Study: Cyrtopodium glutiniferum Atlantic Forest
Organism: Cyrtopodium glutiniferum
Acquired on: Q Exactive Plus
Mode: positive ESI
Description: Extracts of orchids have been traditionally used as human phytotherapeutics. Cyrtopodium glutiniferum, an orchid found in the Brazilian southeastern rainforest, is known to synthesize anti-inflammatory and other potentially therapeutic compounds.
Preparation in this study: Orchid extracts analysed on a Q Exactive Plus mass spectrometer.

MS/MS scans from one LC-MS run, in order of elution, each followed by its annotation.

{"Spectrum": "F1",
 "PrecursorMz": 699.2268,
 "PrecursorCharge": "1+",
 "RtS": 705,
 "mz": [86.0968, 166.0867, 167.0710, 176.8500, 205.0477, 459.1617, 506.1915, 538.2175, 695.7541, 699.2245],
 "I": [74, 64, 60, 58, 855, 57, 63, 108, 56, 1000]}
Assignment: Not annotated.

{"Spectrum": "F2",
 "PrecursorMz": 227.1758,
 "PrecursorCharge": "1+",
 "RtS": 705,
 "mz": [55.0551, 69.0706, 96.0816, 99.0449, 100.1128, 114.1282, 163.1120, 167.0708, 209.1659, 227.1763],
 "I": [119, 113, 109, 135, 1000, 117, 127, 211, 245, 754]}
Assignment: Best ion formula, uncertain: C12H23N2O2+.
Fragment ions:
- m/z 227.1763 C12H23N2O2+ precursor
- m/z 209.1659 C12H21N2O+ (loss of H2O)
- m/z 163.1120 C11H15O+ (loss of CH8N2O)
- m/z 114.1282 C7H16N+
- m/z 100.1128 C6H14N+
- m/z 99.0449 C5H7O2+
- m/z 96.0816 C6H10N+
- m/z 69.0706 C5H9+
- m/z 55.0551 C4H7+

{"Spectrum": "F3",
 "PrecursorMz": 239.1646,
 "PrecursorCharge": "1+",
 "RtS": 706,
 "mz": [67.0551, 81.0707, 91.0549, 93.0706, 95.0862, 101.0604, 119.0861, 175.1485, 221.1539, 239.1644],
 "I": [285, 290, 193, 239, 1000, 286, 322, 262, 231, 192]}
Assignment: Composition C14H23O3+; not identified further.
Fragment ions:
- m/z 239.1644 C14H23O3+ precursor
- m/z 221.1539 C14H21O2+ (loss of H2O)
- m/z 175.1485 C13H19+ (loss of CH2O2 + H2O)
- m/z 119.0861 C9H11+
- m/z 101.0604 C5H9O2+
- m/z 95.0862 C7H11+
- m/z 93.0706 C7H9+
- m/z 91.0549 C7H7+
- m/z 81.0707 C6H9+
- m/z 67.0551 C5H7+

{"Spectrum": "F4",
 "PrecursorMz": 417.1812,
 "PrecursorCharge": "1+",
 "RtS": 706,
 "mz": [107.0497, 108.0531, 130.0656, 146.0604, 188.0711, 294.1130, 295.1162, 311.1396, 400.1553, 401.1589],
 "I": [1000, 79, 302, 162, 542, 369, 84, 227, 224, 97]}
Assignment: Ion C25H25N2O4+, likely [M+H]+ of C25H24N2O4; structure open.
Fragment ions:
- m/z 400.1553 C25H22NO4+ (loss of NH3)
- m/z 188.0711 C11H10NO2+
- m/z 146.0604 C9H8NO+
- m/z 130.0656 C9H8N+
- m/z 107.0497 C7H7O+

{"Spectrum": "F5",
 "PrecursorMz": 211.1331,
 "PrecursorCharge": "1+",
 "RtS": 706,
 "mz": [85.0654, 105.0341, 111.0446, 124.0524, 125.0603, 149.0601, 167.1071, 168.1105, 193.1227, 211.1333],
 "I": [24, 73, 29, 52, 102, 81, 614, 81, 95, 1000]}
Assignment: Composition C12H19O3+; not identified further.
Fragment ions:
- m/z 211.1333 C12H19O3+ precursor
- m/z 193.1227 C12H17O2+ (loss of H2O)
- m/z 167.1071 C10H15O2+ (loss of C2H4O)
- m/z 149.0601 C9H9O2+ (loss of C3H10O)
- m/z 125.0603 C7H9O2+ (loss of C5H10O)
- m/z 111.0446 C6H7O2+
- m/z 105.0341 C7H5O+

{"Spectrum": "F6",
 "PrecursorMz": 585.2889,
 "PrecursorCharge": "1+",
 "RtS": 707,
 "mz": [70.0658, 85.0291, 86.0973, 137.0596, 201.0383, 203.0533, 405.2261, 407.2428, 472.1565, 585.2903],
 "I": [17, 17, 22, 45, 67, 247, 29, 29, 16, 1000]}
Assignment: Ion C27H46NaO12+, likely [M+Na]+ of C27H46O12; structure open. Class: Prenol lipids.
Fragment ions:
- m/z 585.2903 C27H46NaO12+ precursor
- m/z 407.2428 C21H36NaO6+
- m/z 405.2261 C21H34NaO6+
- m/z 203.0533 C6H12NaO6+
- m/z 201.0383 C6H10NaO6+
- m/z 137.0596 C8H9O2+
- m/z 85.0291 C4H5O2+

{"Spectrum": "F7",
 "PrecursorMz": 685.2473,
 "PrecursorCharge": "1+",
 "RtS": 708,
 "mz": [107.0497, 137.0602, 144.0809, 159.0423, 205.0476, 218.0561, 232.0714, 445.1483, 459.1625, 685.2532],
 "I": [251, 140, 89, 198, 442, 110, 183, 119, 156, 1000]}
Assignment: Ion C33H42NaO14+, likely [M+Na]+ of C33H42O14; structure open.
Fragment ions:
- m/z 685.2532 C33H42NaO14+ precursor
- m/z 445.1483 C21H26NaO9+
- m/z 232.0714 C11H13NaO4+•
- m/z 218.0561 C10H11NaO4+•
- m/z 205.0476 C9H10NaO4+
- m/z 159.0423 C8H8NaO2+
- m/z 137.0602 C8H9O2+
- m/z 107.0497 C7H7O+

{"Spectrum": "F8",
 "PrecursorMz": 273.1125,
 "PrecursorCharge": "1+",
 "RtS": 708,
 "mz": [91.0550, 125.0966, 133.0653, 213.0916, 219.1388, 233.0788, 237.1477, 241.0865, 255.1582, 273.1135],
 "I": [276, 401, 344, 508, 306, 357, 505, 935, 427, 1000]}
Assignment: Composition C16H17O4+; not identified further. May be an in-source fragment.
Fragment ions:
- m/z 273.1135 C16H17O4+ precursor
- m/z 241.0865 C15H13O3+ (loss of CH4O)
- m/z 213.0916 C14H13O2+ (loss of C2H4O2)
- m/z 133.0653 C9H9O+
- m/z 125.0966 C8H13O+
- m/z 91.0550 C7H7+

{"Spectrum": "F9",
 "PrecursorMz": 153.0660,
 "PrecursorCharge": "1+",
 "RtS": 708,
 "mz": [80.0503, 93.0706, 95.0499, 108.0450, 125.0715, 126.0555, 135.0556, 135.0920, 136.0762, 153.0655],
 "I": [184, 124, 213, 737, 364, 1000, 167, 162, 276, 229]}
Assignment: Ion C7H9N2O2+, likely [M+H]+ of C7H8N2O2; structure open.
Fragment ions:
- m/z 153.0655 C7H9N2O2+ precursor
- m/z 135.0556 C7H7N2O+ (loss of H2O)
- m/z 126.0555 C6H8NO2+ (loss of HCN)
- m/z 125.0715 C6H9N2O+ (loss of CO)
- m/z 108.0450 C6H6NO+ (loss of CH3NO)
- m/z 95.0499 C6H7O+ (loss of CH2N2O)
- m/z 80.0503 C5H6N+ (loss of C2H3NO2)

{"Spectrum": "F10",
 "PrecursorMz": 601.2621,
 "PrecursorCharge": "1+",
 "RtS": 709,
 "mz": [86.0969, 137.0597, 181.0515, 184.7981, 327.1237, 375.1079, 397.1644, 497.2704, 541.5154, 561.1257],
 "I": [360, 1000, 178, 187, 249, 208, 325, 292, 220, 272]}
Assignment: Not annotated.

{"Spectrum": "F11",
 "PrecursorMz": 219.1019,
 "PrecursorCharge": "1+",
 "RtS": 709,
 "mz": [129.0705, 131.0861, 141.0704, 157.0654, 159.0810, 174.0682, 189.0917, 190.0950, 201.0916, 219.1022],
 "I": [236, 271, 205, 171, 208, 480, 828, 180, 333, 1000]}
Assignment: Composition C13H15O3+; not identified further.
Fragment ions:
- m/z 219.1022 C13H15O3+ precursor
- m/z 201.0916 C13H13O2+ (loss of H2O)
- m/z 189.0917 C12H13O2+ (loss of CH2O)
- m/z 174.0682 C11H10O2+•
- m/z 159.0810 C11H11O+ (loss of C2H4O2)
- m/z 157.0654 C11H9O+ (loss of C2H6O2)
- m/z 141.0704 C11H9+ (loss of C2H6O3)
- m/z 131.0861 C10H11+ (loss of C3H4O3)
- m/z 129.0705 C10H9+ (loss of C3H6O3)

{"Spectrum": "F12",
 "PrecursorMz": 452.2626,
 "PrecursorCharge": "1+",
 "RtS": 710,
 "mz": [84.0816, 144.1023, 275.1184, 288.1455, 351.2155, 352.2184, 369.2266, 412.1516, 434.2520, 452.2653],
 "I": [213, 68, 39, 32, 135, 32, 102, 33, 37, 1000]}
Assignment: Composition C22H39NNaO7+; not identified further. Another ion of the same compound would help confirm this.
Fragment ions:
- m/z 452.2653 C22H39NNaO7+ precursor
- m/z 369.2266 C18H34NaO6+ (loss of C4H5NO)
- m/z 351.2155 C18H32NaO5+
- m/z 288.1455 C13H22NO6+
- m/z 144.1023 C7H14NO2+
- m/z 84.0816 C5H10N+

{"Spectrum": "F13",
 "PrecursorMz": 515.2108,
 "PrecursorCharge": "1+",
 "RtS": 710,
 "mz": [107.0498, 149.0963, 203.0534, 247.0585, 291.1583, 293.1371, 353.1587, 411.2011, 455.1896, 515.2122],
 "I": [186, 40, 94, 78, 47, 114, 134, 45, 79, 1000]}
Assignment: Ion C22H36NaO12+, likely [M+Na]+ of C22H36O12; structure open.
Fragment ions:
- m/z 515.2122 C22H36NaO12+ precursor
- m/z 411.2011 C19H32NaO8+
- m/z 353.1587 C16H26NaO7+
- m/z 293.1371 C14H22NaO5+
- m/z 291.1583 C15H24NaO4+
- m/z 247.0585 C11H12NaO5+
- m/z 203.0534 C6H12NaO6+
- m/z 149.0963 C10H13O+
- m/z 107.0498 C7H7O+

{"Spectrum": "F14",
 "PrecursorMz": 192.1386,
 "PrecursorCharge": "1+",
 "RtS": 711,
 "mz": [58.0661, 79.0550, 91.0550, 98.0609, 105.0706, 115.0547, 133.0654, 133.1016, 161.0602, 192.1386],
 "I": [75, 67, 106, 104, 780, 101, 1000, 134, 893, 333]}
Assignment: Composition C12H18NO+; not identified further.
Fragment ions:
- m/z 192.1386 C12H18NO+ precursor
- m/z 133.1016 C10H13+ (loss of C2H5NO)
- m/z 133.0654 C9H9O+ (loss of C3H9N)
- m/z 115.0547 C9H7+ (loss of C3H11NO)
- m/z 105.0706 C8H9+ (loss of C4H9NO)
- m/z 98.0609 C5H8NO+ (loss of C7H10)
- m/z 91.0550 C7H7+
- m/z 79.0550 C6H7+
- m/z 58.0661 C3H8N+

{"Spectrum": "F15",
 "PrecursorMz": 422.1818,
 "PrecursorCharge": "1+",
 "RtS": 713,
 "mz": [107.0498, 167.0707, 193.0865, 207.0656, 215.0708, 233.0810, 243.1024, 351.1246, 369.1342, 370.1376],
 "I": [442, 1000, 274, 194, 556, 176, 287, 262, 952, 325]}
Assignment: Ion C21H28NO8+, likely [M+NH4]+ of C21H24O8; structure open.
Fragment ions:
- m/z 369.1342 C21H21O6+ (loss of 2 H2O + NH3)
- m/z 351.1246 C21H19O5+ (loss of H9NO3)
- m/z 243.1024 C15H15O3+
- m/z 215.0708 C13H11O3+
- m/z 207.0656 C11H11O4+
- m/z 193.0865 C11H13O3+
- m/z 167.0707 C9H11O3+
- m/z 107.0498 C7H7O+

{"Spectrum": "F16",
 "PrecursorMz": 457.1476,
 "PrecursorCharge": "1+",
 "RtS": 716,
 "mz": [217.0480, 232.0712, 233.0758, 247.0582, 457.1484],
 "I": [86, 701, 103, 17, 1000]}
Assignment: Ion C22H26NaO9+, likely [M+Na]+ of C22H26O9; structure open.
Fragment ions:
- m/z 457.1484 C22H26NaO9+ precursor
- m/z 232.0712 C11H13NaO4+•
- m/z 217.0480 C10H10NaO4+
Chance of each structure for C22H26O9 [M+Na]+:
- COc1cc(C(=O)C(CO)Oc2c(OC)cc(C=CCO)cc2OC)cc(OC)c1O (in silico) 12%
- COc1cc(C(O)C(CO)Oc2c(OC)cc(C=CCO)cc2OC)cc2c1OCO2 (in silico) 5%
- none of these 83%

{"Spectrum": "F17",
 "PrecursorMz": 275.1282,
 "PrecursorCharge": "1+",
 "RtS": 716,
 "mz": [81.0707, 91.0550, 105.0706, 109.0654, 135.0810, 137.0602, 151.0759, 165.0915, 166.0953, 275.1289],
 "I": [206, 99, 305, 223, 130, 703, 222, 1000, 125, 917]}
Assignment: Composition C16H19O4+; not identified further. Class: Stilbenes.
Fragment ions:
- m/z 275.1289 C16H19O4+ precursor
- m/z 165.0915 C10H13O2+
- m/z 151.0759 C9H11O2+
- m/z 137.0602 C8H9O2+
- m/z 135.0810 C9H11O+
- m/z 109.0654 C7H9O+
- m/z 105.0706 C8H9+
- m/z 91.0550 C7H7+
- m/z 81.0707 C6H9+

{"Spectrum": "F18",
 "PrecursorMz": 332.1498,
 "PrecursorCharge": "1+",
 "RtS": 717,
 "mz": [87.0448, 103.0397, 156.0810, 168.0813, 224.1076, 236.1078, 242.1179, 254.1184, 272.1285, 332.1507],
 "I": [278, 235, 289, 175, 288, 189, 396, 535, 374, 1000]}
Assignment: Ion C18H22NO5+, likely [M+H]+ of C18H21NO5; structure open.
Fragment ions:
- m/z 332.1507 C18H22NO5+ precursor
- m/z 254.1184 C16H16NO2+ (loss of C2H6O3)
- m/z 236.1078 C16H14NO+ (loss of C2H8O4)
- m/z 224.1076 C15H14NO+
- m/z 168.0813 C12H10N+
- m/z 156.0810 C11H10N+
- m/z 103.0397 C4H7O3+
- m/z 87.0448 C4H7O2+

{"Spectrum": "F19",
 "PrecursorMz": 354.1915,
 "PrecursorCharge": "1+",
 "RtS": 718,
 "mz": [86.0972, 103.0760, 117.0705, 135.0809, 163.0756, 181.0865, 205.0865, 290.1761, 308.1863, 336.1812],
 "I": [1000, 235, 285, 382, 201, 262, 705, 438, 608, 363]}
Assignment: Ion C18H28NO6+, likely [M+H]+ of C18H27NO6; structure open. Class: Carboxylic acids and derivatives.
Fragment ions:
- m/z 290.1761 C17H24NO3+ (loss of CH2O2 + H2O)
- m/z 205.0865 C12H13O3+
- m/z 181.0865 C10H13O3+
- m/z 163.0756 C10H11O2+
- m/z 135.0809 C9H11O+
- m/z 117.0705 C9H9+
- m/z 103.0760 C5H11O2+
- m/z 86.0972 C5H12N+
Chance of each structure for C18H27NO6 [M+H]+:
- CCC(C)C(NC(=O)CC1CCC(=O)C1CC=CCC(=O)O)C(=O)O 47%
- none of these 53%

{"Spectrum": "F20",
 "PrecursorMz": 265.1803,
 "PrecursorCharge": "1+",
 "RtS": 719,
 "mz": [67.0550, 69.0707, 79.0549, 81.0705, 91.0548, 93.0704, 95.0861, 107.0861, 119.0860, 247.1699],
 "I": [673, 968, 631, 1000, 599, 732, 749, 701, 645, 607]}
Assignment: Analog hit: FA 18:3;O2 | [M+H-H2O]+ | delta -28.0313 | -C2H4. 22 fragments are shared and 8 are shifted. That gives C16H25O3+. Treat the relationship as a lead only.
Fragment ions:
- m/z 247.1699 C16H23O2+ (loss of H2O)
- m/z 119.0860 C9H11+
- m/z 107.0861 C8H11+
- m/z 95.0861 C7H11+
- m/z 93.0704 C7H9+
- m/z 91.0548 C7H7+
- m/z 81.0705 C6H9+
- m/z 79.0549 C6H7+
- m/z 69.0707 C5H9+
- m/z 67.0550 C5H7+

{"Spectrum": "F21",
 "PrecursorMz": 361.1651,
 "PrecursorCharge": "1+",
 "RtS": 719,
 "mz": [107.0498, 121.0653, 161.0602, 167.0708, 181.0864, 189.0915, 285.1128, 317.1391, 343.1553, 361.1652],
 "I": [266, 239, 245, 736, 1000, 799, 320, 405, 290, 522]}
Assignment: Composition C20H25O6+; not identified further.
Fragment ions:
- m/z 361.1652 C20H25O6+ precursor
- m/z 343.1553 C20H23O5+ (loss of H2O)
- m/z 317.1391 C18H21O5+ (loss of C2H4O)
- m/z 285.1128 C17H17O4+ (loss of C3H8O2)
- m/z 189.0915 C12H13O2+
- m/z 181.0864 C10H13O3+
- m/z 167.0708 C9H11O3+
- m/z 161.0602 C10H9O2+
- m/z 121.0653 C8H9O+
- m/z 107.0498 C7H7O+

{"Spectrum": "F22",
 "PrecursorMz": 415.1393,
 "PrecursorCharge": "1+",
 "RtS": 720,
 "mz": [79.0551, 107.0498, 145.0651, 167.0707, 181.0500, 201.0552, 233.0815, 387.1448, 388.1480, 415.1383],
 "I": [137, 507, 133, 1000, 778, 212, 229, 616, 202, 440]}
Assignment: Composition C22H23O8+; not identified further.
Fragment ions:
- m/z 415.1383 C22H23O8+ precursor
- m/z 387.1448 C21H23O7+ (loss of CO)
- m/z 233.0815 C13H13O4+
- m/z 201.0552 C12H9O3+
- m/z 181.0500 C9H9O4+
- m/z 167.0707 C9H11O3+
- m/z 145.0651 C10H9O+
- m/z 107.0498 C7H7O+
- m/z 79.0551 C6H7+
Chance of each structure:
- COc1cc(C=C(C=O)C(C=O)=Cc2cc(OC)c(O)c(OC)c2)cc(OC)c1O as [M+H]+ 19%
- C=C(C(=O)c1cc(OC)c(O)c(OC)c1)C(CO)C(=O)c1cc(OC)c(O)c(OC)c1 as [M+H-H2O]+ 7%
- COc1cc(C2OC(=O)C3C(c4cc(OC)c(O)c(OC)c4)OCC23)cc(OC)c1O as [M+H-H2O]+ (in silico) 4%
- none of these 70%

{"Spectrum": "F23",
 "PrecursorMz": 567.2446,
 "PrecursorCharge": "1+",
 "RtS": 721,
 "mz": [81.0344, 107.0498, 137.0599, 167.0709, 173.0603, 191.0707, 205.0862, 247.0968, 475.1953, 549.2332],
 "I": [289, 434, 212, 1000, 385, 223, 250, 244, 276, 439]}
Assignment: Ion C28H39O12+, likely [M+H]+ of C28H38O12; structure open.
Fragment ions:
- m/z 205.0862 C12H13O3+
- m/z 191.0707 C11H11O3+
- m/z 173.0603 C11H9O2+
- m/z 167.0709 C9H11O3+
- m/z 137.0599 C8H9O2+
- m/z 107.0498 C7H7O+
- m/z 81.0344 C5H5O+
Chance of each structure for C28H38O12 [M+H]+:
- COc1cc(C2OCC3C(c4cc(OC)c(OC(CO)CO)c(OC)c4)OCC23)cc(OC)c1OC(CO)CO (in silico) 12%
- none of these 88%

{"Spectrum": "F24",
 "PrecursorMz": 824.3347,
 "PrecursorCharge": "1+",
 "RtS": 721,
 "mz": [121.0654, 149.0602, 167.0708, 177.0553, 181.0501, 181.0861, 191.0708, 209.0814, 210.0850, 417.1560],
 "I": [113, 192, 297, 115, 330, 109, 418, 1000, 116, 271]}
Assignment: Ion C39H54NO18+, likely [M+NH4]+ of C39H50O18; structure open.
Fragment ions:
- m/z 417.1560 C22H25O8+
- m/z 209.0814 C11H13O4+
- m/z 191.0708 C11H11O3+
- m/z 181.0861 C10H13O3+
- m/z 181.0501 C9H9O4+
- m/z 177.0553 C10H9O3+
- m/z 167.0708 C9H11O3+
- m/z 149.0602 C9H9O2+
- m/z 121.0654 C8H9O+

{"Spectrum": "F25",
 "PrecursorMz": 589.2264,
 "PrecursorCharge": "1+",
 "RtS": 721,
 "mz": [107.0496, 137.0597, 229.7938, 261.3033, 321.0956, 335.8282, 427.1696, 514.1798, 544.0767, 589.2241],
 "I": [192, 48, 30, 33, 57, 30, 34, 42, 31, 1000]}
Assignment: No annotation.

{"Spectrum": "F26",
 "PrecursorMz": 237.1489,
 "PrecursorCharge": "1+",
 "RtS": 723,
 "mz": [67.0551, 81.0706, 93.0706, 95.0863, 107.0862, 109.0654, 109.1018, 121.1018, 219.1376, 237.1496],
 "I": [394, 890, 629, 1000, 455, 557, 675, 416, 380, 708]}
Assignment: Composition C14H21O3+; not identified further.
Fragment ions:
- m/z 237.1496 C14H21O3+ precursor
- m/z 121.1018 C9H13+
- m/z 109.1018 C8H13+
- m/z 109.0654 C7H9O+
- m/z 107.0862 C8H11+
- m/z 95.0863 C7H11+
- m/z 93.0706 C7H9+
- m/z 81.0706 C6H9+
- m/z 67.0551 C5H7+

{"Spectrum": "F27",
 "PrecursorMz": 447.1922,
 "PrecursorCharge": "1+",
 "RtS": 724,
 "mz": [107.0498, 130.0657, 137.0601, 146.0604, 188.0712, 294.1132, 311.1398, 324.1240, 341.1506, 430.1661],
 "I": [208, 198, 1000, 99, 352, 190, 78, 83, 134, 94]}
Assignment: Ion C26H27N2O5+, likely [M+H]+ of C26H26N2O5; structure open.
Fragment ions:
- m/z 430.1661 C26H24NO5+ (loss of NH3)
- m/z 341.1506 C19H21N2O4+
- m/z 324.1240 C19H18NO4+
- m/z 311.1398 C18H19N2O3+
- m/z 294.1132 C18H16NO3+
- m/z 188.0712 C11H10NO2+
- m/z 146.0604 C9H8NO+
- m/z 137.0601 C8H9O2+
- m/z 130.0657 C9H8N+
- m/z 107.0498 C7H7O+

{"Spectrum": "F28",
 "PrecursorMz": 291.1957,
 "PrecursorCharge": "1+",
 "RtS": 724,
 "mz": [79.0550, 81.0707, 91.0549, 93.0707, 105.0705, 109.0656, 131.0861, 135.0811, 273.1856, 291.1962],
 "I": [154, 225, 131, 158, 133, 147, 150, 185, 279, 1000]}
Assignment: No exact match. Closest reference: FA 18:3;O2 ([M+H-H2O]+ 293.2111), shifted by -2.0157 (-H2). (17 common, 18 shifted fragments) Ion formula C18H27O3+. The formula is firmer than the structure.
Fragment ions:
- m/z 291.1962 C18H27O3+ precursor
- m/z 273.1856 C18H25O2+ (loss of H2O)
- m/z 135.0811 C9H11O+
- m/z 131.0861 C10H11+
- m/z 109.0656 C7H9O+
- m/z 105.0705 C8H9+
- m/z 93.0707 C7H9+
- m/z 91.0549 C7H7+
- m/z 81.0707 C6H9+
- m/z 79.0550 C6H7+

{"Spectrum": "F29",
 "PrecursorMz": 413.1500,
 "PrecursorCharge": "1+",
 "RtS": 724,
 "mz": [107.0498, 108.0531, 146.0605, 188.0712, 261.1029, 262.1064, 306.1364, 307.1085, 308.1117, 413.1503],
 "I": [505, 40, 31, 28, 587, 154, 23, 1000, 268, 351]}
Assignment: Not annotated.

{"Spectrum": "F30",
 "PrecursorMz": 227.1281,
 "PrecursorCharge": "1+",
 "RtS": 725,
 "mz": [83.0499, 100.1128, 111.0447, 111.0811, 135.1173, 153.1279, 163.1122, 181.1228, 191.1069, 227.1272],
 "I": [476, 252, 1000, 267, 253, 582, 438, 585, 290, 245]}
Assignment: Composition C12H19O4+; not identified further.
Fragment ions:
- m/z 227.1272 C12H19O4+ precursor
- m/z 191.1069 C12H15O2+ (loss of 2 H2O)
- m/z 181.1228 C11H17O2+ (loss of CH2O2)
- m/z 163.1122 C11H15O+ (loss of CH2O2 + H2O)
- m/z 153.1279 C10H17O+ (loss of C2H2O3)
- m/z 135.1173 C10H15+ (loss of C2H4O4)
- m/z 111.0811 C7H11O+
- m/z 111.0447 C6H7O2+
- m/z 83.0499 C5H7O+

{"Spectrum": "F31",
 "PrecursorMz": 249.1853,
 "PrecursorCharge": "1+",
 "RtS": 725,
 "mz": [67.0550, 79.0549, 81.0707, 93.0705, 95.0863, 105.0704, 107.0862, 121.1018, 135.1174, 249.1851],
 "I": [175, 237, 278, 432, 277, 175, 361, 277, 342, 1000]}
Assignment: Composition C16H25O2+; not identified further.
Fragment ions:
- m/z 249.1851 C16H25O2+ precursor
- m/z 135.1174 C10H15+
- m/z 121.1018 C9H13+
- m/z 107.0862 C8H11+
- m/z 105.0704 C8H9+
- m/z 95.0863 C7H11+
- m/z 93.0705 C7H9+
- m/z 81.0707 C6H9+
- m/z 79.0549 C6H7+
- m/z 67.0550 C5H7+

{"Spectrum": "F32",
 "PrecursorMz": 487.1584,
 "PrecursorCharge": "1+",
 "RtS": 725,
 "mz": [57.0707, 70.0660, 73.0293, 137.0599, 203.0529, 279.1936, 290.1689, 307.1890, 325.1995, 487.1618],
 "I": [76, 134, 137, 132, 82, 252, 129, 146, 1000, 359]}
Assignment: Unknown.

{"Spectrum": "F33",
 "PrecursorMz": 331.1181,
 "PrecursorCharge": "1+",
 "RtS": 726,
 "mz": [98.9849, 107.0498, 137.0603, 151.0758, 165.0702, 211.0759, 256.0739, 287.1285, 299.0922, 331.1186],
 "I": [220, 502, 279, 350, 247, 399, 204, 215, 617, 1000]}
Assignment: Best ion formula, uncertain: C18H19O6+.
Fragment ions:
- m/z 331.1186 C18H19O6+ precursor
- m/z 299.0922 C17H15O5+ (loss of CH4O)
- m/z 287.1285 C17H19O4+ (loss of CO2)
- m/z 256.0739 C15H12O4+•
- m/z 211.0759 C14H11O2+
- m/z 165.0702 C13H9+
- m/z 151.0758 C9H11O2+
- m/z 137.0603 C8H9O2+
- m/z 107.0498 C7H7O+

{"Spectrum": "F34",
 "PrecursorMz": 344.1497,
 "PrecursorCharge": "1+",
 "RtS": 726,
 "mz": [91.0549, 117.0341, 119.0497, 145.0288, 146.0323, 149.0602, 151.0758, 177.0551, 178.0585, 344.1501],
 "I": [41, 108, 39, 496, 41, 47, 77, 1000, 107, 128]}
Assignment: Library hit: n-feruloyl-3-methoxytyramine; C19H21NO5; [M+H]+; c1cc(CCN=C(O)C=Cc2ccc(O)c(OC)c2)cc(OC)c1O.
Fragment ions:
- m/z 344.1501 C19H22NO5+ precursor
- m/z 177.0551 C10H9O3+
- m/z 151.0758 C9H11O2+
- m/z 149.0602 C9H9O2+
- m/z 145.0288 C9H5O2+
- m/z 119.0497 C8H7O+
- m/z 117.0341 C8H5O+

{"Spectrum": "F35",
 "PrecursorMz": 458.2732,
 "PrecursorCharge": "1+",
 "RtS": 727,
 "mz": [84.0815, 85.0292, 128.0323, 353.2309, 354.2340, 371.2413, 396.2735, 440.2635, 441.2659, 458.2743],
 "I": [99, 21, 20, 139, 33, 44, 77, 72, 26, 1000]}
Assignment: Ion C21H41NNaO8+, likely [M+Na]+ of C21H41NO8; structure open.
Fragment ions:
- m/z 458.2743 C21H41NNaO8+ precursor
- m/z 440.2635 C21H39NNaO7+ (loss of H2O)
- m/z 396.2735 C20H39NNaO5+ (loss of CH2O3)
- m/z 371.2413 C18H36NaO6+ (loss of C3H5NO2)
- m/z 353.2309 C18H34NaO5+
- m/z 128.0323 C3H7NNaO3+
- m/z 85.0292 C4H5O2+
- m/z 84.0815 C5H10N+

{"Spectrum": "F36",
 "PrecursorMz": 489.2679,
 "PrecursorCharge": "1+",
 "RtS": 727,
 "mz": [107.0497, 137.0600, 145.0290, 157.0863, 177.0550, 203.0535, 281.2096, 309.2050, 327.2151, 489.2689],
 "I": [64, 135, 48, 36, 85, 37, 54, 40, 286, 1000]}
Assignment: Ion C22H42NaO10+, likely [M+Na]+ of C22H42O10; structure open.
Fragment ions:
- m/z 489.2689 C22H42NaO10+ precursor
- m/z 327.2151 C16H32NaO5+
- m/z 309.2050 C16H30NaO4+
- m/z 281.2096 C15H30NaO3+
- m/z 203.0535 C6H12NaO6+
- m/z 177.0550 C10H9O3+
- m/z 157.0863 C8H13O3+
- m/z 145.0290 C9H5O2+
- m/z 137.0600 C8H9O2+
- m/z 107.0497 C7H7O+

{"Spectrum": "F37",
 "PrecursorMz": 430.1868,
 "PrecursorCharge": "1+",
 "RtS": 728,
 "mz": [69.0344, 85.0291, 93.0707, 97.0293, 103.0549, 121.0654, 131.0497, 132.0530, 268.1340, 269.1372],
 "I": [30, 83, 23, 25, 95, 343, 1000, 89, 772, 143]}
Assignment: Ion C23H28NO7+, likely [M+H]+ of C23H27NO7; structure open.
Fragment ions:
- m/z 268.1340 C17H18NO2+
- m/z 131.0497 C9H7O+
- m/z 121.0654 C8H9O+
- m/z 103.0549 C8H7+
- m/z 85.0291 C4H5O2+
Chance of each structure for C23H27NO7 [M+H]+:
- O=C(C=Cc1ccccc1)NCCc1ccc(OC2OC(CO)C(O)C(O)C2O)cc1 (in silico) 19%
- none of these 81%

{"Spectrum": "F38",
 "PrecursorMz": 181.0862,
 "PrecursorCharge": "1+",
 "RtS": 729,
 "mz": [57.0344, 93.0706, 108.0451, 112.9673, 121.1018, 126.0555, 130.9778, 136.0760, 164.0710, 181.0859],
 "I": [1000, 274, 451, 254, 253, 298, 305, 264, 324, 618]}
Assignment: Composition C10H13O3+; not identified further. May be an in-source fragment.
Fragment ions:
- m/z 181.0859 C10H13O3+ precursor
- m/z 93.0706 C7H9+ (loss of C3H4O3)
- m/z 57.0344 C3H5O+
